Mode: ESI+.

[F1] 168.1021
moz=56.965 | height=152
moz=70.065 | height=57 | id=C4H8N+
moz=72.081 | height=220 | id=C4H10N+
moz=96.045 | height=50 | id=C5H6NO+
moz=108.081 | height=51 | id=C7H10N+
moz=116.966 | height=138
moz=122.096 | height=469 | id=C8H12N+
moz=123.080 | height=70 | id=C8H11O+
moz=126.055 | height=47 | id=C6H8NO2+
moz=139.982 | height=61
moz=150.091 | height=424 | id=C9H12NO+
moz=151.076 | height=53 | id=C9H11O2+
moz=159.034 | height=49
moz=168.102 | height=999 | id=precursor
Call: Ion C9H14NO2+, likely [M+H]+ of C9H13NO2; structure open. Retention time: 0.8 min.

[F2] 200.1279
moz=61.980 | height=54
moz=72.045 | height=74 | id=C3H6NO+
moz=74.097 | height=679 | id=C4H12N+
moz=98.060 | height=66 | id=C5H8NO+
moz=100.076 | height=94 | id=C5H10NO+
moz=129.078 | height=733
moz=176.981 | height=626
moz=194.944 | height=124
moz=194.991 | height=96
moz=200.128 | height=999 | id=precursor
Call: The ion is C10H18NO3+. Retention time: 1.6 min.

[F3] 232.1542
moz=60.081 | height=91 | id=C3H10N+
moz=84.960 | height=40
moz=85.029 | height=999 | id=C4H5O2+
moz=173.081 | height=163 | id=C8H13O4+
moz=204.933 | height=39
moz=232.155 | height=319 | id=precursor
Call: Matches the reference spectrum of CAR 4:0: C11H22NO4, ion [M]+. Branching and the place of the chain on the backbone are not determined. (acylcarnitine). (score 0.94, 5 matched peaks). Retention time: 0.6 min.

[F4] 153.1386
moz=72.081 | height=34 | id=C4H10N+
moz=80.050 | height=212 | id=C5H6N+
moz=84.081 | height=56 | id=C5H10N+
moz=86.097 | height=212 | id=C5H12N+
moz=107.049 | height=35
moz=107.085 | height=112 | id=C8H11+
moz=111.044 | height=131
moz=111.968 | height=107
moz=125.060 | height=32
moz=126.092 | height=56
moz=135.044 | height=34
moz=135.091 | height=143
moz=136.112 | height=712 | id=C9H14N+
moz=153.139 | height=999 | id=precursor
Call: The ion is C9H17N2+. Retention time: 1.3 min.

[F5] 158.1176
moz=70.065 | height=199 | id=C4H8N+
moz=71.049 | height=127 | id=C4H7O+
moz=72.081 | height=97 | id=C4H10N+
moz=86.060 | height=510 | id=C4H8NO+
moz=87.068 | height=518
moz=88.076 | height=124 | id=C4H10NO+
moz=96.081 | height=68 | id=C6H10N+
moz=98.096 | height=999 | id=C6H12N+
moz=99.100 | height=39
moz=106.992 | height=36
moz=122.096 | height=67 | id=C8H12N+
moz=125.003 | height=86
moz=140.107 | height=377 | id=C8H14NO+
moz=158.118 | height=788 | id=precursor
Call: Ion C8H16NO2+, likely [M+H]+ of C8H15NO2; structure open. Retention time: 0.7 min.

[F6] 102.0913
moz=55.055 | height=26 | id=C4H7+
moz=56.965 | height=38
moz=57.034 | height=35 | id=C3H5O+
moz=57.070 | height=495 | id=C4H9+
moz=60.987 | height=26
moz=67.055 | height=41 | id=C5H7+
moz=71.952 | height=34
moz=73.053 | height=43
moz=78.997 | height=69
moz=84.081 | height=196 | id=C5H10N+
moz=84.960 | height=200
moz=85.065 | height=79 | id=C5H9O+
moz=97.008 | height=364
moz=102.091 | height=999 | id=precursor
Call: The ion is C5H12NO+. May be an in-source fragment. Retention time: 0.7 min.

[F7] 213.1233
moz=70.065 | height=257 | id=C4H8N+
moz=84.960 | height=47
moz=88.076 | height=67 | id=C4H10NO+
moz=123.092 | height=154 | id=C7H11N2+
moz=135.092 | height=370 | id=C8H11N2+
moz=139.087 | height=65 | id=C7H11N2O+
moz=149.107 | height=306 | id=C9H13N2+
moz=151.087 | height=132 | id=C8H11N2O+
moz=153.055 | height=318 | id=C8H9O3+
moz=155.034 | height=121
moz=177.102 | height=659 | id=C10H13N2O+
moz=195.065 | height=185
moz=195.113 | height=410 | id=C10H15N2O2+
moz=213.123 | height=999 | id=precursor
Call: Ion C10H17N2O3+, likely [M+H]+ of C10H16N2O3; structure open. Likely class: Diazines. Retention time: 0.9 min.
Possible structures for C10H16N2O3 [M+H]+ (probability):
Cc1cnc(C)c(CC(O)C(O)CO)n1 (in silico) (0.08)
4-(5,6-dimethylpyrazin-2-yl)butane-1,2,3-triol, Cc1ncc(CC(O)C(O)CO)nc1C (0.07)
Cc1cnc(CC(O)C(O)CO)c(C)n1 (in silico) (0.04)
not listed (0.81)

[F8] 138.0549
moz=72.937 | height=27
moz=93.070 | height=20
moz=96.044 | height=676 | id=C5H6NO+
moz=114.971 | height=52
moz=115.970 | height=33
moz=124.039 | height=999 | id=C6H6NO2+
moz=125.043 | height=49
moz=138.055 | height=357 | id=precursor
Call: The ion is C7H8NO2+. Likely class: Pyridines and derivatives. Retention time: 1.5 min.

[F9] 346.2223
moz=62.061 | height=51 | id=C2H8NO+
moz=70.065 | height=174 | id=C4H8N+
moz=81.070 | height=46 | id=C6H9+
moz=102.091 | height=999 | id=C5H12NO+
moz=123.117 | height=176 | id=C9H15+
moz=145.049 | height=27
moz=151.865 | height=28
moz=186.187 | height=27
moz=192.897 | height=27
moz=346.222 | height=390 | id=precursor
Call: The ion is C17H32NO6+. Retention time: 1.0 min.

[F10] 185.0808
moz=83.049 | height=29
moz=84.960 | height=30
moz=85.028 | height=34
moz=139.039 | height=706 | id=C7H7O3+
moz=139.075 | height=37
moz=167.070 | height=999 | id=C9H11O3+
moz=168.073 | height=33
moz=185.081 | height=119 | id=precursor
Call: Ion C9H13O4+, likely [M+H]+ of C9H12O4; structure open. Retention time: 1.5 min.
Possible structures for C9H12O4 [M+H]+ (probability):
3-hydroxy-2-(3-hydroxypropyl)-6-methylpyran-4-one, Cc1cc(=O)c(O)c(CCCO)o1 (0.11)
3-hydroxy-2-(2-hydroxypropyl)-6-methylpyran-4-one, Cc1cc(=O)c(O)c(CC(C)O)o1 (0.11)
Cc1cc(O)c(CC(C)O)c(=O)o1 (in silico) (0.06)
not listed (0.72)

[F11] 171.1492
moz=55.055 | height=32
moz=72.045 | height=495 | id=C3H6NO+
moz=72.081 | height=31
moz=83.086 | height=161 | id=C6H11+
moz=89.071 | height=810 | id=C3H9N2O+
moz=101.060 | height=43
moz=111.044 | height=184
moz=123.092 | height=447 | id=C7H11N2+
moz=130.966 | height=123
moz=144.080 | height=59
moz=148.977 | height=322
moz=153.055 | height=47
moz=154.086 | height=39
moz=171.149 | height=999 | id=precursor
Call: Ion C9H19N2O+, likely [M+H]+ of C9H18N2O; structure open. Retention time: 1.1 min.
Possible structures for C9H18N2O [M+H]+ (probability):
3-Cyclohexyl-1,1-dimethylurea, CN(C)C(=O)NC1CCCCC1 (0.31)
not listed (0.69)

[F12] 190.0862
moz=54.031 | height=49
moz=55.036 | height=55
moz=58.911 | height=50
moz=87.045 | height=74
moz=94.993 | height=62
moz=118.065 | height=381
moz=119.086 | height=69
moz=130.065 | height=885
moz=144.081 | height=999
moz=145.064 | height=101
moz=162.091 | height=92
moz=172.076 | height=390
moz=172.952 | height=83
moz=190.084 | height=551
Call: Unknown. Retention time: 0.8 min.

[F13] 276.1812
moz=50.009 | height=64
moz=51.019 | height=61
moz=60.081 | height=89 | id=C3H10N+
moz=84.913 | height=69
moz=85.028 | height=999 | id=C4H5O2+
moz=116.006 | height=71
moz=231.113 | height=135
moz=246.105 | height=68
moz=258.122 | height=85
moz=276.181 | height=724 | id=precursor
Call: [M+H]+ of CAR 6:0;O, C13H25NO5 (rule-based lipid annotation). Retention time: 1.0 min.

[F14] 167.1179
moz=84.960 | height=257
moz=98.060 | height=51 | id=C5H8NO+
moz=116.966 | height=97
moz=120.081 | height=178 | id=C8H10N+
moz=121.065 | height=108 | id=C8H9O+
moz=121.084 | height=84
moz=125.060 | height=92
moz=125.107 | height=318 | id=C7H13N2+
moz=126.091 | height=54 | id=C7H12NO+
moz=139.039 | height=84
moz=139.075 | height=56
moz=149.107 | height=290 | id=C9H13N2+
moz=150.091 | height=52 | id=C9H12NO+
moz=167.118 | height=999 | id=precursor
Call: The ion is C9H15N2O+. Retention time: 0.7 min.

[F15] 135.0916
moz=53.039 | height=42 | id=C4H5+
moz=55.935 | height=37
moz=72.938 | height=25
moz=79.054 | height=116 | id=C6H7+
moz=91.054 | height=999 | id=C7H7+
moz=93.070 | height=28
moz=94.065 | height=27
moz=107.049 | height=143
moz=107.086 | height=127
moz=108.081 | height=37
moz=118.065 | height=50 | id=C8H8N+
moz=119.049 | height=572
moz=125.071 | height=22
moz=135.092 | height=785 | id=precursor
Call: The ion is C8H11N2+. Retention time: 1.1 min.

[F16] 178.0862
moz=58.066 | height=56 | id=C3H8N+
moz=91.054 | height=137 | id=C7H7+
moz=105.070 | height=29
moz=119.049 | height=255 | id=C8H7O+
moz=132.080 | height=23
moz=136.076 | height=999 | id=C8H10NO+
moz=137.079 | height=33
moz=172.952 | height=93
moz=178.085 | height=199 | id=precursor
Call: Ion C10H12NO2+, likely [M+H]+ of C10H11NO2; structure open. Retention time: 1.0 min.

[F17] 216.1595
moz=55.055 | height=63 | id=C4H7+
moz=70.065 | height=35 | id=C4H8N+
moz=81.070 | height=56 | id=C6H9+
moz=83.049 | height=58 | id=C5H7O+
moz=88.076 | height=58 | id=C4H10NO+
moz=98.096 | height=57 | id=C6H12N+
moz=100.076 | height=343 | id=C5H10NO+
moz=101.060 | height=304 | id=C5H9O2+
moz=112.076 | height=37 | id=C6H10NO+
moz=116.107 | height=212 | id=C6H14NO+
moz=180.101 | height=47
moz=198.113 | height=120
moz=198.149 | height=414 | id=C11H20NO2+
moz=216.160 | height=999 | id=precursor
Call: Ion C11H22NO3+, likely [M+H]+ of C11H21NO3; structure open. Retention time: 0.8 min.

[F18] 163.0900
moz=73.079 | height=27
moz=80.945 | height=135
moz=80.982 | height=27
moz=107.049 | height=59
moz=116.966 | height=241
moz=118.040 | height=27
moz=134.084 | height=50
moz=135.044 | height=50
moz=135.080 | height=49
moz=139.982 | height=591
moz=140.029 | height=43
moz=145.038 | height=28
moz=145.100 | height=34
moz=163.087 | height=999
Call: No annotation. Retention time: 1.5 min.

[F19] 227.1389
moz=70.065 | height=74 | id=C4H8N+
moz=86.097 | height=523 | id=C5H12N+
moz=115.073 | height=60
moz=139.972 | height=57
moz=162.008 | height=56
moz=163.123 | height=86 | id=C10H15N2+
moz=164.107 | height=64 | id=C10H14NO+
moz=167.119 | height=83
moz=191.118 | height=386 | id=C11H15N2O+
moz=209.129 | height=568 | id=C11H17N2O2+
moz=210.113 | height=101 | id=C11H16NO3+
moz=227.140 | height=999 | id=precursor
Call: The ion is C11H19N2O3+. Retention time: 0.9 min.
Possible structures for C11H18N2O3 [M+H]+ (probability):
CC(C)CC1N=C(O)C2CCC(O)N2C1=O (0.15)
O=C(O)CCCCC1CCC2NC(=O)NC12 (0.03)
not listed (0.82)

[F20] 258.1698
moz=58.066 | height=999 | id=C3H8N+
moz=68.032 | height=40
moz=70.065 | height=43 | id=C4H8N+
moz=81.070 | height=45 | id=C6H9+
moz=84.081 | height=70 | id=C5H10N+
moz=97.088 | height=37
moz=110.071 | height=85
moz=123.117 | height=350 | id=C9H15+
moz=136.076 | height=53 | id=C8H10NO+
moz=140.068 | height=63
moz=204.182 | height=41
moz=258.170 | height=953 | id=precursor
Call: Ion C13H24NO4+, likely [M+H]+ of C13H23NO4; structure open. Retention time: 0.8 min.
Possible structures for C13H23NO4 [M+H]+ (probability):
4-oxo-4-(2,2,6,6-tetramethylpiperidin-4-yl)oxybutanoic acid, CC1(C)CC(OC(=O)CCC(=O)O)CC(C)(C)N1 (0.39)
COC(=O)CC(=O)OC1CC(C)(C)NC(C)(C)C1 (0.07)
not listed (0.54)

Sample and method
Source: Homo sapiens
Mass spectrometer: Q Exactive
Preparation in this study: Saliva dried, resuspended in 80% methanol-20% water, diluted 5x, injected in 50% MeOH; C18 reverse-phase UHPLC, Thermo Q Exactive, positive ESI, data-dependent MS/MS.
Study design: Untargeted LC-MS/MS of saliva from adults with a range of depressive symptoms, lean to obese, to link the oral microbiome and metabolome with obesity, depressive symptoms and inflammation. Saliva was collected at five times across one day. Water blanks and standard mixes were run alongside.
Time: waking
Material: saliva
Extract: 80% methanol
Project: SEED - Saliva Dataset
